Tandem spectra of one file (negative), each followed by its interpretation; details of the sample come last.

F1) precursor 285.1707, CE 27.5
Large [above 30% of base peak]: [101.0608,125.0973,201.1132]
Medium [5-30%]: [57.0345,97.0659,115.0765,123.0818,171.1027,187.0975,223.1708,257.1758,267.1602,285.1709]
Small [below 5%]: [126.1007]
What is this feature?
The ion is C15H25O5-. (p = 0.99).
Peak assignments: 57.0345 C3H5O-; 97.0659 C6H9O-; 101.0608 C5H9O2-; 115.0765 C6H11O2-; 123.0818 C8H11O-; 125.0973 C8H13O-; 171.1027 C9H15O3-; 187.0975 C9H15O4-; 201.1132 C10H17O4-; 223.1708 C14H23O2-; 257.1758 C14H25O4-; 267.1602 C15H23O4-; 285.1709 precursor

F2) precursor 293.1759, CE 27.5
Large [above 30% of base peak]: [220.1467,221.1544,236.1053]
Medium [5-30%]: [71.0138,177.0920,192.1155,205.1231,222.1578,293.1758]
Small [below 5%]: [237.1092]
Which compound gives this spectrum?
Unassigned.

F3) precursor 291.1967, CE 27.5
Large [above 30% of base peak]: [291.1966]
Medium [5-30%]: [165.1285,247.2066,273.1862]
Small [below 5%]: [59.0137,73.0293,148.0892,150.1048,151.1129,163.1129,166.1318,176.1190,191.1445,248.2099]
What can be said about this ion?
Likely formula C18H28O3 ([M-H]-, ion C18H27O3-). (p = 0.99).
Peak assignments: 59.0137 C2H3O2-; 163.1129 C11H15O-; 165.1285 C11H17O-; 191.1445 C13H19O-; 247.2066 C17H27O-; 273.1862 C18H25O2-; 291.1966 precursor
Possible structures for C18H28O3 [M-H]- (probability): 8-[3-oxo-2-[(E)-pent-2-enyl]cyclopenten-1-yl]octanoic acid, CCC=CCC1=C(CCCCCCCC(=O)O)CCC1=O, p=0.28; 10-OPDA, CCC=CCC1C=CC(=O)C1CCCCCCCC(=O)O, p=0.12; CCCCC=CC1CCC(=O)C1CC=CCCCC(=O)O, p=0.04; something else, p=0.56

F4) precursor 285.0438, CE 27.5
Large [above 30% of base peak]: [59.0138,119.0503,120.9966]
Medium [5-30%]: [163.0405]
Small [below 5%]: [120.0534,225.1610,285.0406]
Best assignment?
Likely formula C12H14O6S ([M-H]-, ion C12H13O6S-). (p = 0.98).
Peak assignments: 59.0138 C2H3O2-; 119.0503 C8H7O-; 120.9966 C3H5O3S-; 163.0405 C9H7O3-

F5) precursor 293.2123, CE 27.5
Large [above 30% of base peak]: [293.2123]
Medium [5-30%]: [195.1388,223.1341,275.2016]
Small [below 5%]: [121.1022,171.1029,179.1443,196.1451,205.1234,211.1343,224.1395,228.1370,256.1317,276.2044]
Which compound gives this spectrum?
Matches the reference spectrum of FA 18:3;O: C18H30O3, ion [M-H]-.
Peak assignments: 179.1443 C12H19O-; 195.1388 C12H19O2-; 223.1341 C13H19O3-; 275.2016 C18H27O2-; 293.2123 precursor

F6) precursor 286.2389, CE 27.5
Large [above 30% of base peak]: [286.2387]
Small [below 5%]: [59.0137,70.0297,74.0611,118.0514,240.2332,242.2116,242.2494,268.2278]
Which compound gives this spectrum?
The ion is C16H32NO3-. (p = 1.00).
Peak assignments: 59.0137 C2H3O2-; 70.0297 C3H4NO-; 74.0611 C3H8NO-; 118.0514 C4H8NO3-; 240.2332 C15H30NO-; 242.2494 C15H32NO-; 286.2387 precursor

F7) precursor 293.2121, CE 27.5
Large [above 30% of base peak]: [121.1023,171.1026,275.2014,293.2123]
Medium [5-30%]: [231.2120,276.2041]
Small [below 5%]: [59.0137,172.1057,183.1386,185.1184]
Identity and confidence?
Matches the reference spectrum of FA 18:3;O: C18H30O3, ion [M-H]-.
Peak assignments: 59.0137 C2H3O2-; 121.1023 C9H13-; 171.1026 C9H15O3-; 185.1184 C10H17O3-; 231.2120 C17H27-; 293.2123 precursor

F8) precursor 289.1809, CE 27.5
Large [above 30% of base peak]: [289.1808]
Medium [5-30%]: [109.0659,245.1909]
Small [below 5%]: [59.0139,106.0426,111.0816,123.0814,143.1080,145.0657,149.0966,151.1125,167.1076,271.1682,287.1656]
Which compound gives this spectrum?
Likely formula C18H26O3 ([M-H]-, ion C18H25O3-). (p = 0.99).
Peak assignments: 59.0139 C2H3O2-; 106.0426 C7H6O-•; 109.0659 C7H9O-; 111.0816 C7H11O-; 123.0814 C8H11O-; 143.1080 C8H15O2-; 145.0657 C10H9O-; 151.1125 C10H15O-; 167.1076 C10H15O2-; 245.1909 C17H25O-; 289.1808 precursor

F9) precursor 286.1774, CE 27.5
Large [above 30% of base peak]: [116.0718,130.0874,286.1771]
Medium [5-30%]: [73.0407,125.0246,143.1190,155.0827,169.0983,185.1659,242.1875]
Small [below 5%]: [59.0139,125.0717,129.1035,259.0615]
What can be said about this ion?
The ion is C13H24N3O4-. (p = 1.00).
Peak assignments: 59.0139 C2H3O2-; 73.0407 C2H5N2O-; 116.0718 C5H10NO2-; 125.0246 C6H5O3-; 125.0717 C6H9N2O-; 129.1035 C6H13N2O-; 130.0874 C6H12NO2-; 143.1190 C7H15N2O-; 155.0827 C7H11N2O2-; 169.0983 C8H13N2O2-; 185.1659 C10H21N2O-; 242.1875 C12H24N3O2-; 286.1771 precursor

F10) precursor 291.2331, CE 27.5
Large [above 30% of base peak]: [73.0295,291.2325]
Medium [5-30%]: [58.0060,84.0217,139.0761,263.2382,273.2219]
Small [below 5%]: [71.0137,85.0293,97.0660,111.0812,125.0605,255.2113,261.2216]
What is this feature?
Likely formula C19H32O2 ([M-H]-, ion C19H31O2-). (p = 0.98).
Peak assignments: 71.0137 C3H3O2-; 73.0295 C3H5O2-; 85.0293 C4H5O2-; 97.0660 C6H9O-; 111.0812 C7H11O-; 125.0605 C7H9O2-; 139.0761 C8H11O2-; 263.2382 C18H31O-; 291.2325 precursor

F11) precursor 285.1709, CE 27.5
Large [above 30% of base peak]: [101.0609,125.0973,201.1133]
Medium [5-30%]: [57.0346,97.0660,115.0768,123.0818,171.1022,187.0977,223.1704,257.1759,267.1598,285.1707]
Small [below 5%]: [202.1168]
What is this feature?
The ion is C15H25O5-. (p = 0.99).
Peak assignments: 57.0346 C3H5O-; 97.0660 C6H9O-; 101.0609 C5H9O2-; 115.0768 C6H11O2-; 123.0818 C8H11O-; 125.0973 C8H13O-; 187.0977 C9H15O4-; 201.1133 C10H17O4-; 223.1704 C14H23O2-; 257.1759 C14H25O4-; 285.1707 precursor

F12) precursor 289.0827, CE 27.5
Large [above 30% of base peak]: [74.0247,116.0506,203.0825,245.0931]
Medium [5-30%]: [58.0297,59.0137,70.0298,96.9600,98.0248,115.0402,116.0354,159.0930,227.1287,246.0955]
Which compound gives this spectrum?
Likely formula C14H14N2O5 ([M-H]-, ion C14H13N2O5-). (p = 0.98).
Peak assignments: 58.0297 C2H4NO-; 59.0137 C2H3O2-; 70.0298 C3H4NO-; 74.0247 C2H4NO2-; 98.0248 C4H4NO2-; 115.0402 C5H7O3-; 116.0354 C4H6NO3-; 116.0506 C8H6N-; 159.0930 C10H11N2-; 203.0825 C11H11N2O2-; 245.0931 C13H13N2O3-
Possible structures for C14H14N2O5 [M-H]- (probability): Malonyltryptophan, O=C(O)CC(=O)NC(Cc1c[nH]c2ccccc12)C(=O)O, p=0.16; something else, p=0.84

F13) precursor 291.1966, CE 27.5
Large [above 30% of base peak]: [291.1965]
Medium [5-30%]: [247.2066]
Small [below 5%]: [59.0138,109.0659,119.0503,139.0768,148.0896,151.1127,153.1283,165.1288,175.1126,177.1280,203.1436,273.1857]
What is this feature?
Likely formula C18H28O3 ([M-H]-, ion C18H27O3-). (p = 0.99).
Peak assignments: 59.0138 C2H3O2-; 109.0659 C7H9O-; 119.0503 C8H7O-; 139.0768 C8H11O2-; 148.0896 C10H12O-•; 151.1127 C10H15O-; 153.1283 C10H17O-; 165.1288 C11H17O-; 175.1126 C12H15O-; 247.2066 C17H27O-; 291.1965 precursor

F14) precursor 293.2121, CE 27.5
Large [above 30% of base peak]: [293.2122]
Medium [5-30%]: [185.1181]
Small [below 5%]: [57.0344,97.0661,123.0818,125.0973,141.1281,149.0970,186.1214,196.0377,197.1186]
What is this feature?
The ion is C18H29O3-. Likely class: Fatty Acyls. (p = 1.00).
Peak assignments: 57.0344 C3H5O-; 97.0661 C6H9O-; 123.0818 C8H11O-; 125.0973 C8H13O-; 141.1281 C9H17O-; 149.0970 C10H13O-; 185.1181 C10H17O3-; 197.1186 C11H17O3-; 293.2122 precursor

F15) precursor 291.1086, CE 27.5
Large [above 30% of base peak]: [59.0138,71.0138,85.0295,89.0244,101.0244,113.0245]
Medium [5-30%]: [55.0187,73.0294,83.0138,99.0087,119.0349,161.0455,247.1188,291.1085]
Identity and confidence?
Likely formula C12H20O8 ([M-H]-, ion C12H19O8-). Likely class: Fatty Acyls. (p = 0.99).
Peak assignments: 55.0187 C3H3O-; 59.0138 C2H3O2-; 71.0138 C3H3O2-; 73.0294 C3H5O2-; 83.0138 C4H3O2-; 85.0295 C4H5O2-; 89.0244 C3H5O3-; 99.0087 C4H3O3-; 101.0244 C4H5O3-; 113.0245 C5H5O3-; 119.0349 C4H7O4-; 161.0455 C6H9O5-; 247.1188 C11H19O6-; 291.1085 precursor
Possible structures for C12H20O8 [M-H]- (probability): CC(=CCCOC1OC(CO)C(O)C(O)C1O)C(=O)O, p=0.06; O=C(O)CC=CCCOC1OC(CO)C(O)C(O)C1O (in silico), p=0.04; something else, p=0.90

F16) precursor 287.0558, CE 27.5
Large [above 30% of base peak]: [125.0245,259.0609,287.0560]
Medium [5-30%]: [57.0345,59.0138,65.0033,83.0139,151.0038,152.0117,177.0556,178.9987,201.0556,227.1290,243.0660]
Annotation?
Level 2: Dihydrokaempferol | C15H12O6 | [M-H]- | O=C1c2c(O)cc(O)cc2OC(c2ccc(O)cc2)C1O The isomer Maesopsin (O=C1c2c(O)cc(O)cc2OC1(O)Cc1ccc(O)cc1) fits about as well.
Peak assignments: 57.0345 C3H5O-; 65.0033 C4HO-; 83.0139 C4H3O2-; 125.0245 C6H5O3-; 201.0556 C12H9O3-; 243.0660 C14H11O4-; 287.0560 precursor

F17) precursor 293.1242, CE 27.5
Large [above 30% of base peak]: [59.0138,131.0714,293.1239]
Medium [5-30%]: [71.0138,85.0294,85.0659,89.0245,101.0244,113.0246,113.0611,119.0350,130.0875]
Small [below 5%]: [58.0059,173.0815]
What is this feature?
The ion is C12H21O8-. (p = 1.00).
Peak assignments: 59.0138 C2H3O2-; 71.0138 C3H3O2-; 85.0294 C4H5O2-; 85.0659 C5H9O-; 89.0245 C3H5O3-; 101.0244 C4H5O3-; 113.0246 C5H5O3-; 113.0611 C6H9O2-; 119.0350 C4H7O4-; 131.0714 C6H11O3-; 293.1239 precursor

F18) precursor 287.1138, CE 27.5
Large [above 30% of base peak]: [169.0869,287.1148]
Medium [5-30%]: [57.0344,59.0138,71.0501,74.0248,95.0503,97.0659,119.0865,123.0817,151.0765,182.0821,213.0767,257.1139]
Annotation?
The ion is C13H19O7-. (p = 1.00).
Peak assignments: 57.0344 C3H5O-; 59.0138 C2H3O2-; 71.0501 C4H7O-; 95.0503 C6H7O-; 97.0659 C6H9O-; 119.0865 C9H11-; 123.0817 C8H11O-; 151.0765 C9H11O2-; 169.0869 C9H13O3-; 213.0767 C10H13O5-; 287.1148 precursor

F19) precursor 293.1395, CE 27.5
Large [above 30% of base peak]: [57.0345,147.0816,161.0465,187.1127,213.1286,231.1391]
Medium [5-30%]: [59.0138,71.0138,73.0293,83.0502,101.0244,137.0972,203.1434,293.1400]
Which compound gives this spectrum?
Likely formula C16H22O5 ([M-H]-, ion C16H21O5-). (p = 0.91).
Peak assignments: 57.0345 C3H5O-; 59.0138 C2H3O2-; 71.0138 C3H3O2-; 73.0293 C3H5O2-; 83.0502 C5H7O-; 101.0244 C4H5O3-; 137.0972 C9H13O-; 147.0816 C10H11O-; 161.0465 C6H9O5-; 187.1127 C13H15O-; 213.1286 C15H17O-; 231.1391 C15H19O2-; 293.1400 precursor

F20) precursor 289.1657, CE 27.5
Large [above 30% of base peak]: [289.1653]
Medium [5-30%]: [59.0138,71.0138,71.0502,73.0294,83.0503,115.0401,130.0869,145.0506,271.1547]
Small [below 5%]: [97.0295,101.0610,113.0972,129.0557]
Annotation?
Likely formula C14H26O6 ([M-H]-, ion C14H25O6-). (p = 0.98).
Peak assignments: 59.0138 C2H3O2-; 71.0138 C3H3O2-; 71.0502 C4H7O-; 73.0294 C3H5O2-; 83.0503 C5H7O-; 97.0295 C5H5O2-; 101.0610 C5H9O2-; 113.0972 C7H13O-; 115.0401 C5H7O3-; 129.0557 C6H9O3-; 145.0506 C6H9O4-; 289.1653 precursor

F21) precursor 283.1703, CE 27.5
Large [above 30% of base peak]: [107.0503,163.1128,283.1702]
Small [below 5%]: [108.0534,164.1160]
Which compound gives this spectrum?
Likely formula C19H24O2 ([M-H]-, ion C19H23O2-). Likely class: Benzene and substituted derivatives. (p = 0.99).
Peak assignments: 107.0503 C7H7O-; 163.1128 C11H15O-; 283.1702 precursor
Possible structures for C19H24O2 [M-H]- (probability): Cc1ccc(O)c(Cc2cc(C)cc(C(C)(C)C)c2O)c1, p=0.47; something else, p=0.53

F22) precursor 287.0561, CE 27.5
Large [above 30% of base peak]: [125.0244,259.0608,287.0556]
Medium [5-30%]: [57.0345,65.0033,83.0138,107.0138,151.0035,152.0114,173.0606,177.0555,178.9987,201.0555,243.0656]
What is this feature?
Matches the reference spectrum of Dihydrokaempferol. Formula C15H12O6, ion [M-H]-, structure c1c(O)cc(O)c2c1OC(c1ccc(O)cc1)C(O)C2=O. The isomer Maesopsin (O=C1c2c(O)cc(O)cc2OC1(O)Cc1ccc(O)cc1) fits about as well.
Peak assignments: 57.0345 C3H5O-; 65.0033 C4HO-; 83.0138 C4H3O2-; 125.0244 C6H5O3-; 173.0606 C11H9O2-; 201.0555 C12H9O3-; 287.0556 precursor

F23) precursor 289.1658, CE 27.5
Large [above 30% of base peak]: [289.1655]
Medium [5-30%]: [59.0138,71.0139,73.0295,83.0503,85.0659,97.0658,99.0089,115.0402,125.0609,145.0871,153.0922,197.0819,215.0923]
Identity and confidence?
Likely formula C14H26O6 ([M-H]-, ion C14H25O6-). (p = 0.98).
Peak assignments: 59.0138 C2H3O2-; 71.0139 C3H3O2-; 73.0295 C3H5O2-; 83.0503 C5H7O-; 85.0659 C5H9O-; 97.0658 C6H9O-; 99.0089 C4H3O3-; 115.0402 C5H7O3-; 125.0609 C7H9O2-; 145.0871 C7H13O3-; 153.0922 C9H13O2-; 215.0923 C10H15O5-; 289.1655 precursor

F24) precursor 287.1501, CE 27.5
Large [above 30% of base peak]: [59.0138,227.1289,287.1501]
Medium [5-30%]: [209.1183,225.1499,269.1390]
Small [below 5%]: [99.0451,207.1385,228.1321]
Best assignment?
The ion is C14H23O6-. (p = 1.00).
Peak assignments: 59.0138 C2H3O2-; 209.1183 C12H17O3-; 225.1499 C13H21O3-; 227.1289 C12H19O4-; 287.1501 precursor

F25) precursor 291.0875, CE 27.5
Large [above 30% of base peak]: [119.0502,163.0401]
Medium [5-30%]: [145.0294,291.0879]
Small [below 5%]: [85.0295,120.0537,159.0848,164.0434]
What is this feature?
Likely formula C15H16O6 ([M-H]-, ion C15H15O6-). (p = 0.76).
Peak assignments: 119.0502 C8H7O-; 145.0294 C9H5O2-; 163.0401 C9H7O3-; 291.0879 precursor
Possible structures for C15H16O6 [M-H]- (probability): O=C(C=Cc1ccc(O)cc1)OC1C(O)C=CC(O)C1O (in silico), p=0.06; O=C(C=Cc1ccc(O)cc1)OC1C=CC(O)C(O)C1O (in silico), p=0.04; something else, p=0.90

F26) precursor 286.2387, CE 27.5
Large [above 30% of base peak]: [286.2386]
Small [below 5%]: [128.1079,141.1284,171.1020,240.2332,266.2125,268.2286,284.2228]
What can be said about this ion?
The ion is C16H32NO3-. (p = 1.00).
Peak assignments: 128.1079 C7H14NO-; 141.1284 C9H17O-; 240.2332 C15H30NO-; 268.2286 C16H30NO2-; 286.2386 precursor

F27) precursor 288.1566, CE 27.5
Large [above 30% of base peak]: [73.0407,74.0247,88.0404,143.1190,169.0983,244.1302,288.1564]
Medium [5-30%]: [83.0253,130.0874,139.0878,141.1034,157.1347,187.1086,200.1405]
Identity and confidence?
Likely formula C12H23N3O5 ([M-H]-, ion C12H22N3O5-). (p = 0.98).
Peak assignments: 73.0407 C2H5N2O-; 74.0247 C2H4NO2-; 83.0253 C3H3N2O-; 88.0404 C3H6NO2-; 130.0874 C6H12NO2-; 139.0878 C7H11N2O-; 141.1034 C7H13N2O-; 143.1190 C7H15N2O-; 157.1347 C8H17N2O-; 169.0983 C8H13N2O2-; 187.1086 C8H15N2O3-; 200.1405 C9H18N3O2-; 244.1302 C10H18N3O4-; 288.1564 precursor

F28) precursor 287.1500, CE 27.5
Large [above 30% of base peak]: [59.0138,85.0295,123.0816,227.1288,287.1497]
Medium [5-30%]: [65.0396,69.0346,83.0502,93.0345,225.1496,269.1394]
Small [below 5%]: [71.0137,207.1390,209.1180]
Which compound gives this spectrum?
The ion is C14H23O6-. (p = 1.00).
Peak assignments: 59.0138 C2H3O2-; 65.0396 C5H5-; 69.0346 C4H5O-; 71.0137 C3H3O2-; 83.0502 C5H7O-; 85.0295 C4H5O2-; 93.0345 C6H5O-; 123.0816 C8H11O-; 207.1390 C13H19O2-; 209.1180 C12H17O3-; 225.1496 C13H21O3-; 227.1288 C12H19O4-; 269.1394 C14H21O5-; 287.1497 precursor

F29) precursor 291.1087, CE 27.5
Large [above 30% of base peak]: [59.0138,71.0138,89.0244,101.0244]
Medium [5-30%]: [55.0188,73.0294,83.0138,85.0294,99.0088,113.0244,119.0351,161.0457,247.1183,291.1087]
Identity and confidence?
Likely formula C12H20O8 ([M-H]-, ion C12H19O8-). Likely class: Fatty Acyls. (p = 0.99).
Peak assignments: 55.0188 C3H3O-; 59.0138 C2H3O2-; 71.0138 C3H3O2-; 73.0294 C3H5O2-; 83.0138 C4H3O2-; 85.0294 C4H5O2-; 89.0244 C3H5O3-; 99.0088 C4H3O3-; 101.0244 C4H5O3-; 113.0244 C5H5O3-; 119.0351 C4H7O4-; 161.0457 C6H9O5-; 291.1087 precursor
Possible structures for C12H20O8 [M-H]- (probability): CC(=CCCOC1OC(CO)C(O)C(O)C1O)C(=O)O, p=0.06; O=C(O)CC=CCCOC1OC(CO)C(O)C(O)C1O (in silico), p=0.04; something else, p=0.90

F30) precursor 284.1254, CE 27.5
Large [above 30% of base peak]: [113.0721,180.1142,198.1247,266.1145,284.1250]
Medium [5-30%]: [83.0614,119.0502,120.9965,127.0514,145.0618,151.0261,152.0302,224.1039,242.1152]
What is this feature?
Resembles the [M-H]- spectrum of Pro-Gln (NC(=O)CCC(NC(=O)C1CCCN1)C(=O)O, m/z 242.1146); the precursor differs by +C2H2O. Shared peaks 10, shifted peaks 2. That gives C12H19N3O5 ([M-H]-). The link is tentative.
Peak assignments: 83.0614 C4H7N2-; 113.0721 C5H9N2O-; 127.0514 C5H7N2O2-; 145.0618 C5H9N2O3-; 180.1142 C9H14N3O-; 198.1247 C9H16N3O2-; 224.1039 C10H14N3O3-; 242.1152 C10H16N3O4-; 266.1145 C12H16N3O4-; 284.1250 precursor

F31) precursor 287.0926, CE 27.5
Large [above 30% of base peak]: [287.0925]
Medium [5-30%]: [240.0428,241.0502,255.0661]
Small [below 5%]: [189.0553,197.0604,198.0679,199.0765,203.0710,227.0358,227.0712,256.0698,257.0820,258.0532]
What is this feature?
The ion is C16H15O5-. (p = 1.00).
Peak assignments: 189.0553 C11H9O3-; 199.0765 C13H11O2-; 203.0710 C12H11O3-; 227.0358 C13H7O4-; 227.0712 C14H11O3-; 240.0428 C14H8O4-•; 255.0661 C15H11O4-; 257.0820 C15H13O4-; 258.0532 C14H10O5-•; 287.0925 precursor

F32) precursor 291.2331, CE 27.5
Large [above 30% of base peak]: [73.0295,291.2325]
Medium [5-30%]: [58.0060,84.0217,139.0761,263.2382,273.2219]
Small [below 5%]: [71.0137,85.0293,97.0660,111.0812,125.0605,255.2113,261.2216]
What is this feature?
Likely formula C19H32O2 ([M-H]-, ion C19H31O2-). (p = 0.98).
Peak assignments: 71.0137 C3H3O2-; 73.0295 C3H5O2-; 85.0293 C4H5O2-; 97.0660 C6H9O-; 111.0812 C7H11O-; 125.0605 C7H9O2-; 139.0761 C8H11O2-; 263.2382 C18H31O-; 291.2325 precursor

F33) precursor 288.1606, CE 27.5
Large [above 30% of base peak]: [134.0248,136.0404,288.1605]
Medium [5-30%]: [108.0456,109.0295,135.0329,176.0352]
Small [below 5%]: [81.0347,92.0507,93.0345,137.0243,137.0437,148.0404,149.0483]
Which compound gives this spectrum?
Likely formula C17H23NO3 ([M-H]-, ion C17H22NO3-). (p = 0.97).
Peak assignments: 93.0345 C6H5O-; 108.0456 C6H6NO-; 109.0295 C6H5O2-; 134.0248 C7H4NO2-; 135.0329 C7H5NO2-•; 136.0404 C7H6NO2-; 137.0243 C7H5O3-; 176.0352 C9H6NO3-; 288.1605 precursor

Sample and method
Study organism: Lycium chinense
Acquired on: Q Exactive
Dataset: Reference metabolome of Lycium chinense, several tissues, redundant spectra removed
